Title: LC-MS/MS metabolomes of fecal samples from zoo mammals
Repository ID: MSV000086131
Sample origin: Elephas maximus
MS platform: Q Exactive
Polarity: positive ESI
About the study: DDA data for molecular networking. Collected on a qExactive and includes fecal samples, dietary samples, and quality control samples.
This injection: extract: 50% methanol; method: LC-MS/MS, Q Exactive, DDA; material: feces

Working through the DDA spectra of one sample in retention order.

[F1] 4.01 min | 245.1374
+ [<10%]	119.086 [C9H11+] / 185.117 [C10H17O3+] / 149.096 [C10H13O+] / 97.065 [C6H9O+] / 83.086 [C6H11+]
++ [10-50%]	135.117 [C10H15+] / 227.127 [C12H19O4+] / 181.122 [C11H17O2+] / 69.070 [C5H9+] / 79.054 [C6H7+] / 145.101 [C11H13+] / 226.216 / 81.070 [C6H9+] / 111.117 [C8H15+] / 93.070 [C7H9+] / 95.085 [C7H11+] / 107.085 [C8H11+] / 125.060 [C7H9O2+]
+++ [>50%]	121.101 [C9H13+] / 139.112 [C9H15O+] / 245.138 [precursor] / 163.112 [C11H15O+]
What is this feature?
Likely formula C12H20O5 ([M+H]+, ion C12H21O5+).
Chance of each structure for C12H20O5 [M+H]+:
  Pandangolide 1a, CC1CCCCCC(O)C(=O)C(O)CC(=O)O1: 9%
  6-[5-(carboxymethyl)oxolan-2-yl]hexanoic acid, O=C(O)CCCCCC1CCC(CC(=O)O)O1: 5%
  O=C(O)CCCCCCCC1OC(=O)CC1O: 3%
  other: 83%

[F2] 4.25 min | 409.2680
+ [<10%]	373.248 [C22H33N2O3+] / 262.180 [C16H24NO2+] / 206.154 [C13H20NO+] / 363.262 / 160.112 [C11H14N+] / 317.221 [C19H29N2O2+] / 280.190 [C16H26NO3+] / 331.238 [C20H31N2O2+] / 199.107 [C9H15N2O3+]
++ [10-50%]	293.221 / 279.170 [C15H23N2O3+] / 230.190 [C16H24N+] / 84.081 [C5H10N+] / 223.144 [C12H19N2O2+] / 335.233 [C19H31N2O3+] / 265.154 [C14H21N2O3+] / 349.248 [C20H33N2O3+] / 130.086 [C6H12NO2+] / 391.257 / 364.248 [C21H34NO4+]
+++ [>50%]	409.268 [precursor] / 353.243 [C19H33N2O4+]
Identity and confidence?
Likely formula C22H36N2O5 ([M+H]+, ion C22H37N2O5+).

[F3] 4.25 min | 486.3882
+ [<10%]	468.380 [C26H50N3O4+] / 295.237 [C17H31N2O2+] / 296.188 / 114.091 / 331.259 / 314.232 / 398.291 / 142.122 / 258.217 / 199.180 / 101.070
++ [10-50%]	469.363 [C26H49N2O5+] / 72.081 [C4H10N+] / 313.247 [C17H33N2O3+] / 384.322 [C21H42N3O3+] / 415.315
+++ [>50%]	296.222 [C17H30NO3+] / 486.389 [precursor] / 367.295 [C21H39N2O3+]
What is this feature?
Likely formula C26H51N3O5 ([M+H]+, ion C26H52N3O5+).

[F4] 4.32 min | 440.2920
+ [<10%]	177.054 [C10H9O3+] / 405.256 [C23H37N2O2S+] / 114.091 [C6H12NO+] / 370.285 [C23H36N3O+] / 304.204 [C14H30N3O2S+] / 272.185 / 363.246 [C21H35N2OS+] / 258.185 [C17H24NO+] / 275.211 [C17H27N2O+] / 137.096 [C9H13O+] / 310.184 [C17H28NO2S+] / 317.221 [C19H29N2O2+] / 84.081 [C5H10N+]
++ [10-50%]	423.267 [C23H39N2O3S+] / 72.081 [C4H10N+] / 388.295 [C23H38N3O2+] / 422.282 / 371.269 [C23H35N2O2+] / 329.259 [C21H33N2O+] / 381.257 [C21H37N2O2S+] / 197.165 [C11H21N2O+]
+++ [>50%]	440.293 [precursor]
Annotation?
Ion formula C23H42N3O3S+; adduct and structure open.

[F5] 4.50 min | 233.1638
+ [<10%]	86.096 [C5H12N+] / 151.977 / 191.971 / 56.050 / 105.963 / 148.112 / 163.977 / 151.001 / 151.950 / 169.960
++ [10-50%]	112.076 [C6H10NO+]
+++ [>50%]	84.081 [C5H10N+] / 233.165 [precursor]
What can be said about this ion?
Likely formula C14H20N2O ([M+H]+, ion C14H21N2O+).
Chance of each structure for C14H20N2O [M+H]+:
  Cc1cccc(C)c1NC(=O)CN(C)C1CC1 (in silico): 10%
  other: 90%
